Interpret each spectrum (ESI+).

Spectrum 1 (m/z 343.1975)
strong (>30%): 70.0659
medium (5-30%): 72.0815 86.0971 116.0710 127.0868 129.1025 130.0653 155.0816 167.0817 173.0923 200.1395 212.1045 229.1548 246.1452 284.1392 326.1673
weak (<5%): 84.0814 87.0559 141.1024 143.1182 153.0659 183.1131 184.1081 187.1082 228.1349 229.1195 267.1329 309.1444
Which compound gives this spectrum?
C15H27N4O5+; most likely C15H26N4O5 as [M+H]+. No structure assigned. Class: Carboxylic acids and derivatives. (p = 0.97). RT 83 s.
Peaks:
246.1452 C10H20N3O4+ (loss of C5H7NO)
229.1548 C11H21N2O3+ (loss of C4H6N2O2)
229.1195 C10H17N2O4+ (loss of C5H10N2O)
212.1045 C11H16O4+•
200.1395 C9H18N3O2+ (loss of C6H9NO3)
184.1081 C8H14N3O2+ (loss of C7H13NO3)
173.0923 C7H13N2O3+ (loss of C8H14N2O2)
167.0817 C8H11N2O2+ (loss of C7H16N2O3)
155.0816 C7H11N2O2+ (loss of C8H16N2O3)
130.0653 C9H8N+
129.1025 C6H13N2O+
127.0868 C6H11N2O+
116.0710 C5H10NO2+
86.0971 C5H12N+
84.0814 C5H10N+
72.0815 C4H10N+
70.0659 C4H8N+
Chance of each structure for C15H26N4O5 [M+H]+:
Asn-Ile-Pro, CCC(C)C(NC(=O)C(N)CC(N)=O)C(=O)N1CCCC1C(=O)O: 0.12
Asn-Leu-Pro, CC(C)CC(NC(=O)C(N)CC(N)=O)C(=O)N1CCCC1C(=O)O: 0.05
something else: 0.83

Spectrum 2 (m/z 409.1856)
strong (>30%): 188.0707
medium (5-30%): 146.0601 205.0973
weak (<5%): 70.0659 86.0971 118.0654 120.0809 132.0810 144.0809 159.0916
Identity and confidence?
Ion formula C22H25N4O4+; adduct and structure open. (p = 0.99). RT 93 s.
Peaks:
205.0973 C11H13N2O2+
188.0707 C11H10NO2+
146.0601 C9H8NO+
Chance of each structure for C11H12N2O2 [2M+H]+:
Tryptophan, NC(Cc1c[nH]c2ccccc12)C(=O)O: 0.30
something else: 0.70

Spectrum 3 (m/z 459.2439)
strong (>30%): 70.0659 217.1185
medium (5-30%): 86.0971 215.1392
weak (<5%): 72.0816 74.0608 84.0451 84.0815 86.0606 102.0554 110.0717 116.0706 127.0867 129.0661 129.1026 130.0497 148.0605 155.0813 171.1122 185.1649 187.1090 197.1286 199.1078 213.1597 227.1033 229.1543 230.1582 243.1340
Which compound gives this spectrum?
Ion formula C20H35N4O8+; adduct and structure open. (p = 0.99). RT 93 s.
Peaks:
217.1185 C9H17N2O4+
215.1392 C10H19N2O3+
199.1078 C9H15N2O3+
197.1286 C10H17N2O2+
116.0706 C5H10NO2+
86.0971 C5H12N+
72.0816 C4H10N+
70.0659 C4H8N+

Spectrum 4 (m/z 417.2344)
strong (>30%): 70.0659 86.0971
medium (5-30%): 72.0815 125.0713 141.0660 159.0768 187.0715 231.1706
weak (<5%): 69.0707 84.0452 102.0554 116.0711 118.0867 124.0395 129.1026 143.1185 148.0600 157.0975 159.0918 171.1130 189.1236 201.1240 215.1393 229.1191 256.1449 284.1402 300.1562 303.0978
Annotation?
C18H33N4O7+; most likely C18H32N4O7 as [M+H]+. No structure assigned. (p = 0.98). RT 106 s.
Peaks:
231.1706 C11H23N2O3+ (loss of C7H10N2O4)
187.0715 C7H11N2O4+
159.0768 C6H11N2O3+
141.0660 C6H9N2O2+
125.0713 C6H9N2O+
86.0971 C5H12N+
72.0815 C4H10N+
70.0659 C4H8N+

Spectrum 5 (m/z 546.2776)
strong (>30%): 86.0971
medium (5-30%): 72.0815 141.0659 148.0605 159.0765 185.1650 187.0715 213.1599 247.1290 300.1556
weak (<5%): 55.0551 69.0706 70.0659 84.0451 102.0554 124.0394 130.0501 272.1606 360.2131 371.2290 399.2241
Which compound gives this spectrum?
C23H40N5O10+; most likely C23H39N5O10 as [M+H]+. No structure assigned. Class: Carboxylic acids and derivatives. (p = 0.98). RT 107 s.
Peaks:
300.1556 C13H22N3O5+
272.1606 C12H22N3O4+
247.1290 C10H19N2O5+
213.1599 C11H21N2O2+
187.0715 C7H11N2O4+
185.1650 C10H21N2O+
159.0765 C6H11N2O3+
148.0605 C5H10NO4+
141.0659 C6H9N2O2+
86.0971 C5H12N+
72.0815 C4H10N+
Chance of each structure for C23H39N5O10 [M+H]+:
CCC(C)C(NC(=O)C(CCC(=O)O)NC(=O)CN)C(=O)NC(C(=O)NC(CCC(=O)O)C(=O)O)C(C)C (in silico): 0.13
something else: 0.87

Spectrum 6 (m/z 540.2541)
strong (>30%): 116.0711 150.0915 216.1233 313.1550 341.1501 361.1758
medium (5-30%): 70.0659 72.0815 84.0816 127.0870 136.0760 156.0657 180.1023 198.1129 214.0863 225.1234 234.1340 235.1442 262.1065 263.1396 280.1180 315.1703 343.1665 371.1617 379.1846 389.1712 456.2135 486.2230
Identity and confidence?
C25H38N3O10+; most likely C25H37N3O10 as [M+H]+. No structure assigned. (p = 0.90). RT 108 s.
Peaks:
486.2230 C25H32N3O7+ (loss of 3 H2O)
456.2135 C24H30N3O6+ (loss of CH8O4)
389.1712 C20H25N2O6+ (loss of C5H13NO4)
361.1758 C19H25N2O5+ (loss of C6H13NO5)
343.1665 C19H23N2O4+ (loss of C6H15NO6)
315.1703 C18H23N2O3+
313.1550 C18H21N2O3+
280.1180 C14H18NO5+
263.1396 C14H19N2O3+
235.1442 C13H19N2O2+
234.1340 C10H20NO5+
225.1234 C11H17N2O3+
216.1233 C10H18NO4+
214.0863 C13H12NO2+
198.1129 C10H16NO3+
180.1023 C10H14NO2+
156.0657 C7H10NO3+
150.0915 C9H12NO+
136.0760 C8H10NO+
127.0870 C6H11N2O+
116.0711 C5H10NO2+
84.0816 C5H10N+
72.0815 C4H10N+
70.0659 C4H8N+
Chance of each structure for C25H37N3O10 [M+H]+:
CC(C)C(NCC(=O)C(O)C(O)C(O)CO)C(=O)NC(Cc1ccc(O)cc1)C(=O)N1CCCC1C(=O)O (in silico): 0.11
CC(C)C(NC(=O)C(Cc1ccc(O)cc1)NCC(=O)C(O)C(O)C(O)CO)C(=O)N1CCCC1C(=O)O (in silico): 0.06
something else: 0.83

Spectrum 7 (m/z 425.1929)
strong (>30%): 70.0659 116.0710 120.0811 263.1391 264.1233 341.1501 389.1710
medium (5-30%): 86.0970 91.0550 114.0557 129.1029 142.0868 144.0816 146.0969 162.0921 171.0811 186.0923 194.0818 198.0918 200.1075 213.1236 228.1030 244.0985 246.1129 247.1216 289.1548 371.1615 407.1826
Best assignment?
C20H29N2O8+; most likely C20H28N2O8 as [M+H]+. No structure assigned. (p = 0.96). RT 113 s.
Peaks:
407.1826 C20H27N2O7+ (loss of H2O)
389.1710 C20H25N2O6+ (loss of 2 H2O)
371.1615 C20H23N2O5+ (loss of 3 H2O)
341.1501 C19H21N2O4+ (loss of CH8O4)
289.1548 C16H21N2O3+ (loss of C4H8O5)
264.1233 C14H18NO4+ (loss of C6H11NO4)
263.1391 C14H19N2O3+ (loss of C6H10O5)
246.1129 C14H16NO3+ (loss of C6H13NO5)
228.1030 C14H14NO2+ (loss of C6H15NO6)
213.1236 C10H17N2O3+
200.1075 C13H14NO+
198.0918 C13H12NO+
194.0818 C10H12NO3+
186.0923 C12H12NO+
171.0811 C12H11O+
162.0921 C10H12NO+
146.0969 C10H12N+
144.0816 C10H10N+
142.0868 C7H12NO2+
129.1029 C6H13N2O+
120.0811 C8H10N+
116.0710 C5H10NO2+
114.0557 C5H8NO2+
91.0550 C7H7+
86.0970 C5H12N+
70.0659 C4H8N+
Chance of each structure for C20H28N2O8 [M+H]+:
O=C(CNC(Cc1ccccc1)C(=O)N1CCCC1C(=O)O)C(O)C(O)C(O)CO (in silico): 0.13
O=C(O)C1CCCN1C(=O)C(Cc1ccccc1)NCC1(O)OC(CO)C(O)C1O (in silico): 0.04
something else: 0.83

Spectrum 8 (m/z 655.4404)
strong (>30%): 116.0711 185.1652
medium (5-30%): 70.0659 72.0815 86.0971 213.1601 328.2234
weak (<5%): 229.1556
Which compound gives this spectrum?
Ion formula C32H59N6O8+; adduct and structure open. (p = 1.00). RT 114 s.
Peaks:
328.2234 C16H30N3O4+
229.1556 C11H21N2O3+
213.1601 C11H21N2O2+
185.1652 C10H21N2O+
116.0711 C5H10NO2+
86.0971 C5H12N+
72.0815 C4H10N+
70.0659 C4H8N+
Chance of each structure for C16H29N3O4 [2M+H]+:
Val-Ile-Pro, CCC(C)C(NC(=O)C(N)C(C)C)C(=O)N1CCCC1C(=O)O: 0.10
Val-Leu-Pro, CC(C)CC(NC(=O)C(N)C(C)C)C(=O)N1CCCC1C(=O)O: 0.04
something else: 0.86

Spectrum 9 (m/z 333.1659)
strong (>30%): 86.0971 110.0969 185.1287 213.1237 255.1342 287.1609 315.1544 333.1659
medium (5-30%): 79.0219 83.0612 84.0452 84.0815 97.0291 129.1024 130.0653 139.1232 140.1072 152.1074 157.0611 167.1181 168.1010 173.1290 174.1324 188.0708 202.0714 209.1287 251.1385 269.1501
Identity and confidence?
Level 4: C14H24N2O7 | [M+H]+. RT 115 s.
Peaks:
333.1659 C14H25N2O7+ precursor
315.1544 C14H23N2O6+ (loss of H2O)
287.1609 C13H23N2O5+ (loss of CH2O2)
269.1501 C13H21N2O4+ (loss of CH2O2 + H2O)
255.1342 C12H19N2O4+ (loss of C2H6O3)
251.1385 C13H19N2O3+ (loss of CH6O4)
213.1237 C10H17N2O3+ (loss of C4H8O4)
209.1287 C11H17N2O2+ (loss of C3H8O5)
202.0714 C8H12NO5+ (loss of C6H13NO2)
188.0708 C11H10NO2+ (loss of C3H15NO5)
185.1287 C9H17N2O2+ (loss of C5H8O5)
173.1290 C8H17N2O2+ (loss of C6H8O5)
167.1181 C9H15N2O+ (loss of C5H10O6)
157.0611 C6H9N2O3+ (loss of C8H16O4)
152.1074 C9H14NO+ (loss of C5H11NO6)
140.1072 C8H14NO+ (loss of C6H11NO6)
139.1232 C8H15N2+ (loss of C6H10O7)
130.0653 C9H8N+
129.1024 C6H13N2O+
110.0969 C7H12N+
97.0291 C5H5O2+
86.0971 C5H12N+
84.0815 C5H10N+
84.0452 C4H6NO+
83.0612 C4H7N2+

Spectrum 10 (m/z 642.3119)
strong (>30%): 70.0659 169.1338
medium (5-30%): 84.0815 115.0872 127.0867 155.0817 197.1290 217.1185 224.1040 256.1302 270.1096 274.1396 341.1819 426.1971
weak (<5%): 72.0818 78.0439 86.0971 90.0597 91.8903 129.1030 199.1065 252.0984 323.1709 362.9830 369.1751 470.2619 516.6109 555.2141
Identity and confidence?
C27H44N7O11+; most likely C27H43N7O11 as [M+H]+. No structure assigned. Class: Polypeptides. (p = 0.97). RT 130 s.
Peaks:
274.1396 C11H20N3O5+
252.0984 C11H14N3O4+
224.1040 C10H14N3O3+
217.1185 C9H17N2O4+
197.1290 C10H17N2O2+
169.1338 C9H17N2O+
155.0817 C7H11N2O2+
127.0867 C6H11N2O+
115.0872 C5H11N2O+
84.0815 C5H10N+
70.0659 C4H8N+
Chance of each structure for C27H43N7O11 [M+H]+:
CC(C)C(NC(=O)C1CCCN1C(=O)CNC(=O)C(N)CC(=O)O)C(=O)NCC(=O)N1CCCC1C(=O)NC(C(=O)O)C(C)O (in silico): 0.17
something else: 0.83

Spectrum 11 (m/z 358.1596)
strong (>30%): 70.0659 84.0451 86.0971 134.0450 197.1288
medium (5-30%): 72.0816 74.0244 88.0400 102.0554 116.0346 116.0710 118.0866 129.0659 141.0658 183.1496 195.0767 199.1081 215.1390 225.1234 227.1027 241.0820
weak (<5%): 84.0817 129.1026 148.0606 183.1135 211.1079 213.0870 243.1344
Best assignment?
Ion formula C15H24N3O7+; adduct and structure open. (p = 0.99). RT 134 s.
Peaks:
241.0820 C10H13N2O5+ (loss of C5H11NO2)
227.1027 C10H15N2O4+ (loss of C5H9NO3)
225.1234 C11H17N2O3+ (loss of C4H7NO4)
215.1390 C10H19N2O3+ (loss of C5H5NO4)
213.0870 C9H13N2O4+ (loss of C6H11NO3)
199.1081 C9H15N2O3+ (loss of C6H9NO4)
197.1288 C10H17N2O2+ (loss of C5H7NO5)
195.0767 C9H11N2O3+ (loss of C6H13NO4)
183.1496 C10H19N2O+ (loss of C5H5NO6)
141.0658 C6H9N2O2+
134.0450 C4H8NO4+
129.0659 C5H9N2O2+
118.0866 C5H12NO2+
116.0710 C5H10NO2+
116.0346 C4H6NO3+
102.0554 C4H8NO2+
88.0400 C3H6NO2+
86.0971 C5H12N+
84.0451 C4H6NO+
74.0244 C2H4NO2+
72.0816 C4H10N+
70.0659 C4H8N+

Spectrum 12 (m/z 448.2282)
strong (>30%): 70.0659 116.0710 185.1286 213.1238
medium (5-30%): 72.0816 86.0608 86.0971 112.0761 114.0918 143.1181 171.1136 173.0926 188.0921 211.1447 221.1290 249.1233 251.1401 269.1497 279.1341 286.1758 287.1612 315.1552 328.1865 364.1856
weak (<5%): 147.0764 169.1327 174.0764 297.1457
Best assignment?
C19H34N3O9+; most likely C19H33N3O9 as [M+H]+. No structure assigned. (p = 0.97). RT 136 s.
Peaks:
328.1865 C15H26N3O5+ (loss of C4H8O4)
315.1552 C14H23N2O6+ (loss of C5H11NO3)
297.1457 C14H21N2O5+ (loss of C5H13NO4)
287.1612 C13H23N2O5+ (loss of C6H11NO4)
286.1758 C13H24N3O4+ (loss of C6H10O5)
269.1497 C13H21N2O4+ (loss of C6H13NO5)
251.1401 C13H19N2O3+ (loss of C6H15NO6)
221.1290 C12H17N2O2+
213.1238 C10H17N2O3+
211.1447 C11H19N2O2+
188.0921 C8H14NO4+
185.1286 C9H17N2O2+
174.0764 C7H12NO4+
173.0926 C7H13N2O3+
171.1136 C8H15N2O2+
147.0764 C5H11N2O3+
143.1181 C7H15N2O+
116.0710 C5H10NO2+
114.0918 C6H12NO+
112.0761 C6H10NO+
86.0971 C5H12N+
86.0608 C4H8NO+
72.0816 C4H10N+
70.0659 C4H8N+

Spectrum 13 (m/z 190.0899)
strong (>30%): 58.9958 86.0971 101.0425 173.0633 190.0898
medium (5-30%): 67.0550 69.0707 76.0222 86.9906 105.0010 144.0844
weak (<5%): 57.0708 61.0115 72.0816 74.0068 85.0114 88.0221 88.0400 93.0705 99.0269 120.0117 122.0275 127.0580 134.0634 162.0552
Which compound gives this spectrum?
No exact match. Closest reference: S-allyl-L-cysteine, C=CCSCC(N)C(=O)O ([M+H]+ 162.0583), shifted by +28.0313 (+C2H4). (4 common, 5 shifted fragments) Ion C8H16NO2S+, neutral C8H15NO2S. The link is tentative. RT 149 s.
Peaks:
190.0898 C8H16NO2S+ precursor
173.0633 C8H13O2S+ (loss of NH3)
144.0844 C7H14NS+ (loss of CH2O2)
127.0580 C7H11S+ (loss of CH5NO2)
120.0117 C3H6NO2S+ (loss of C5H10)
101.0425 C5H9S+ (loss of C3H7NO2)
99.0269 C5H7S+ (loss of C3H9NO2)
93.0705 C7H9+ (loss of CH7NO2S)
86.9906 C3H3OS+ (loss of C5H13NO)
76.0222 C2H6NS+ (loss of C6H10O2)
74.0068 C2H4NS+ (loss of C6H12O2)
69.0707 C5H9+ (loss of C3H7NO2S)
58.9958 C2H3S+ (loss of C6H13NO2)

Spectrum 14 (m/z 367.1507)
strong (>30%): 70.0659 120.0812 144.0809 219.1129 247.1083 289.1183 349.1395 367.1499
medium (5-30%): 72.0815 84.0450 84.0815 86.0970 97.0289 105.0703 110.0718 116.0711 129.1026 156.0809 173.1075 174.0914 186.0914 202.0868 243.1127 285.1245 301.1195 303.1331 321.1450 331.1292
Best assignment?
C17H23N2O7+; most likely C17H22N2O7 as [M+H]+. No structure assigned. (p = 0.94). RT 159 s.
Peaks:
367.1499 C17H23N2O7+ precursor
349.1395 C17H21N2O6+ (loss of H2O)
331.1292 C17H19N2O5+ (loss of 2 H2O)
321.1450 C16H21N2O5+ (loss of CH2O2)
301.1195 C16H17N2O4+ (loss of CH6O3)
289.1183 C15H17N2O4+ (loss of C2H6O3)
285.1245 C16H17N2O3+ (loss of CH6O4)
247.1083 C13H15N2O3+ (loss of C4H8O4)
243.1127 C14H15N2O2+ (loss of C3H8O5)
219.1129 C12H15N2O2+ (loss of C5H8O5)
202.0868 C12H12NO2+ (loss of C5H11NO5)
186.0914 C12H12NO+ (loss of C5H11NO6)
174.0914 C11H12NO+ (loss of C6H11NO6)
173.1075 C11H13N2+ (loss of C6H10O7)
156.0809 C11H10N+
144.0809 C10H10N+
129.1026 C6H13N2O+
120.0812 C8H10N+
116.0711 C5H10NO2+
105.0703 C8H9+
97.0289 C5H5O2+
86.0970 C5H12N+
84.0815 C5H10N+
84.0450 C4H6NO+
72.0815 C4H10N+
70.0659 C4H8N+

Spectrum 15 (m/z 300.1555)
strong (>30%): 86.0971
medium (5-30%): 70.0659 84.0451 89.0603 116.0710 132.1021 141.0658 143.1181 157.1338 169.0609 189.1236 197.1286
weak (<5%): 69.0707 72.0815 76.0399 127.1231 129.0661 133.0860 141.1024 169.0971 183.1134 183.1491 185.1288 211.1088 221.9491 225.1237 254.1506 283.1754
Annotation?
Ion formula C13H22N3O5+; adduct and structure open. (p = 1.00). RT 166 s.
Peaks:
197.1286 C10H17N2O2+ (loss of C3H5NO3)
189.1236 C8H17N2O3+ (loss of C5H5NO2)
169.0609 C7H9N2O3+ (loss of C6H13NO2)
157.1338 C8H17N2O+ (loss of C5H5NO4)
143.1181 C7H15N2O+ (loss of C6H7NO4)
141.1024 C7H13N2O+ (loss of C6H9NO4)
141.0658 C6H9N2O2+ (loss of C7H13NO3)
133.0860 C6H13O3+ (loss of C7H9N3O2)
132.1021 C6H14NO2+ (loss of C7H8N2O3)
129.0661 C5H9N2O2+ (loss of C8H13NO3)
116.0710 C5H10NO2+ (loss of C8H12N2O3)
89.0603 C4H9O2+
86.0971 C5H12N+
84.0451 C4H6NO+
70.0659 C4H8N+

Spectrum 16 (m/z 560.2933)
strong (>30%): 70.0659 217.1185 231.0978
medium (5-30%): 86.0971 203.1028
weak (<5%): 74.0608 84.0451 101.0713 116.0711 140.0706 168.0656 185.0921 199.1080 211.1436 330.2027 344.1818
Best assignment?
C24H42N5O10+; most likely C24H41N5O10 as [M+H]+. No structure assigned. (p = 0.99). RT 181 s.
Peaks:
231.0978 C9H15N2O5+
217.1185 C9H17N2O4+
203.1028 C8H15N2O4+
199.1080 C9H15N2O3+
140.0706 C7H10NO2+
86.0971 C5H12N+
70.0659 C4H8N+
Chance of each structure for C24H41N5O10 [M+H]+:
CCC(C)C(NC(=O)C(CCC(=O)O)NC(=O)C(N)C(C)O)C(=O)N1CCCC1C(=O)NC(C(=O)O)C(C)O (in silico): 0.20
something else: 0.80

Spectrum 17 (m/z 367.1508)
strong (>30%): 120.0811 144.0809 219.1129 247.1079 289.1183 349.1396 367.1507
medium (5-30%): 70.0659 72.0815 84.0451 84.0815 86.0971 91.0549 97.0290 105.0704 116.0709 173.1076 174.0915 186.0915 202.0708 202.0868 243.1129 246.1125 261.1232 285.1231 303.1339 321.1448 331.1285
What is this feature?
C17H23N2O7+; most likely C17H22N2O7 as [M+H]+. No structure assigned. (p = 0.94). RT 197 s.
Peaks:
367.1507 C17H23N2O7+ precursor
349.1396 C17H21N2O6+ (loss of H2O)
331.1285 C17H19N2O5+ (loss of 2 H2O)
321.1448 C16H21N2O5+ (loss of CH2O2)
303.1339 C16H19N2O4+ (loss of CH2O2 + H2O)
289.1183 C15H17N2O4+ (loss of C2H6O3)
285.1231 C16H17N2O3+ (loss of CH6O4)
261.1232 C14H17N2O3+ (loss of C3H6O4)
247.1079 C13H15N2O3+ (loss of C4H8O4)
246.1125 C14H16NO3+ (loss of C3H7NO4)
243.1129 C14H15N2O2+ (loss of C3H8O5)
219.1129 C12H15N2O2+ (loss of C5H8O5)
202.0868 C12H12NO2+ (loss of C5H11NO5)
202.0708 C8H12NO5+ (loss of C9H11NO2)
186.0915 C12H12NO+ (loss of C5H11NO6)
174.0915 C11H12NO+ (loss of C6H11NO6)
173.1076 C11H13N2+ (loss of C6H10O7)
144.0809 C10H10N+
120.0811 C8H10N+
116.0709 C5H10NO2+
105.0704 C8H9+
97.0290 C5H5O2+
91.0549 C7H7+
86.0971 C5H12N+
84.0815 C5H10N+
84.0451 C4H6NO+
72.0815 C4H10N+
70.0659 C4H8N+

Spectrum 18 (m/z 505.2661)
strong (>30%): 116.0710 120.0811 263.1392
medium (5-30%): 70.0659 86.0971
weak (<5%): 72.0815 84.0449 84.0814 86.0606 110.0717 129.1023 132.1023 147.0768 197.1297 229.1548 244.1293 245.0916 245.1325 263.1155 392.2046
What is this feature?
Ion formula C25H37N4O7+; adduct and structure open. (p = 1.00). RT 203 s.
Peaks:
263.1392 C14H19N2O3+
244.1293 C10H18N3O4+
120.0811 C8H10N+
116.0710 C5H10NO2+
86.0971 C5H12N+
70.0659 C4H8N+

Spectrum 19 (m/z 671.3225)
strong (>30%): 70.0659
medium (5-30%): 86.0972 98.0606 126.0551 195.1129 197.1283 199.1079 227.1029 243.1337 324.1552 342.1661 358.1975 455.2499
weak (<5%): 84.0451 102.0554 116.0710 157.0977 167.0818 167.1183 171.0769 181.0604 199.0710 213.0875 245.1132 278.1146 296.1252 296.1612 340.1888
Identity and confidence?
C29H47N6O12+; most likely C29H46N6O12 as [M+H]+. No structure assigned. Class: Polypeptides. (p = 0.93). RT 228 s.
Peaks:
358.1975 C16H28N3O6+
342.1661 C15H24N3O6+
324.1552 C15H22N3O5+
296.1252 C13H18N3O5+
243.1337 C11H19N2O4+
227.1029 C10H15N2O4+
199.1079 C9H15N2O3+
197.1283 C10H17N2O2+
195.1129 C10H15N2O2+
126.0551 C6H8NO2+
102.0554 C4H8NO2+
98.0606 C5H8NO+
86.0972 C5H12N+
70.0659 C4H8N+

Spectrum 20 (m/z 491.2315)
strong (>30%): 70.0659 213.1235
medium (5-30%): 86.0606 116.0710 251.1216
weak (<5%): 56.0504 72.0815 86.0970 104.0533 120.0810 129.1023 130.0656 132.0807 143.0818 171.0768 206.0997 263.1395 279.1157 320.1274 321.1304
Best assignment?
C24H35N4O5S+; most likely C24H34N4O5S as [M+H]+. No structure assigned. Class: Polypeptides. (p = 0.99). RT 232 s.
Peaks:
321.1304 C21H21OS+ (loss of C3H14N4O4)
251.1216 C13H19N2OS+
213.1235 C10H17N2O3+
206.0997 C12H16NS+
120.0810 C8H10N+
116.0710 C5H10NO2+
86.0970 C5H12N+
86.0606 C4H8NO+
70.0659 C4H8N+
Chance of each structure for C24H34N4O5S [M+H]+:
CSCCC(N)C(=O)NC(Cc1ccccc1)C(=O)N1CCCC1C(=O)N1CCCC1C(=O)O (in silico): 0.21
something else: 0.79

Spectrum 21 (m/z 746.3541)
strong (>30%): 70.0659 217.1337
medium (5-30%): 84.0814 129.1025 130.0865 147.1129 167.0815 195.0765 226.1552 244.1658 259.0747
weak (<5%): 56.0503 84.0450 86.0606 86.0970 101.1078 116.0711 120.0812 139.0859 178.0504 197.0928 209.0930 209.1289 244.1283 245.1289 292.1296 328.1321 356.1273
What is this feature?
Ion formula C35H52N7O9S+; adduct and structure open. (p = 0.98). RT 233 s.
Peaks:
244.1658 C11H22N3O3+
226.1552 C11H20N3O2+
217.1337 C13H17N2O+
195.0765 C9H11N2O3+
167.0815 C8H11N2O2+
147.1129 C6H15N2O2+
130.0865 C6H12NO2+
129.1025 C6H13N2O+
84.0814 C5H10N+
70.0659 C4H8N+

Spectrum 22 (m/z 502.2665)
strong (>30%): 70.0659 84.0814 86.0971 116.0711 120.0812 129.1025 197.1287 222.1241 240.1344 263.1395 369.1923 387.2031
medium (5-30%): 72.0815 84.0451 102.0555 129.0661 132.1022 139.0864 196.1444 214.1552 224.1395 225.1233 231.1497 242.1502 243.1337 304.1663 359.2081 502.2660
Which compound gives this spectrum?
C25H36N5O6+; most likely C25H35N5O6 as [M+H]+. No structure assigned. (p = 0.93). RT 260 s.
Peaks:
502.2660 C25H36N5O6+ precursor
387.2031 C20H27N4O4+ (loss of C5H9NO2)
369.1923 C20H25N4O3+ (loss of C5H11NO3)
359.2081 C19H27N4O3+ (loss of C6H9NO3)
304.1663 C16H22N3O3+ (loss of C9H14N2O3)
263.1395 C14H19N2O3+
243.1337 C11H19N2O4+
242.1502 C11H20N3O3+
240.1344 C11H18N3O3+
231.1497 C14H19N2O+
225.1233 C11H17N2O3+
224.1395 C11H18N3O2+
222.1241 C11H16N3O2+
214.1552 C10H20N3O2+
197.1287 C10H17N2O2+
196.1444 C10H18N3O+
139.0864 C7H11N2O+
132.1022 C6H14NO2+
129.1025 C6H13N2O+
129.0661 C5H9N2O2+
120.0812 C8H10N+
116.0711 C5H10NO2+
102.0555 C4H8NO2+
86.0971 C5H12N+
84.0814 C5H10N+
84.0451 C4H6NO+
72.0815 C4H10N+
70.0659 C4H8N+
Chance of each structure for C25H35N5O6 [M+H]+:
NCCCCC(NC(=O)C1CCC(=O)N1)C(=O)NC(Cc1ccccc1)C(=O)N1CCCC1C(=O)O (in silico): 0.20
something else: 0.80

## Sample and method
Organism or sample type: Bacteroides vulgatus
Mass spectrometer: Q Exactive
This injection: extract: methanol-water 4:1; method: C18 reverse phase, positive ESI, Q Exactive; strain: ATCC 8482; treatment: no chemical mixture (control); time: 24 h
Project: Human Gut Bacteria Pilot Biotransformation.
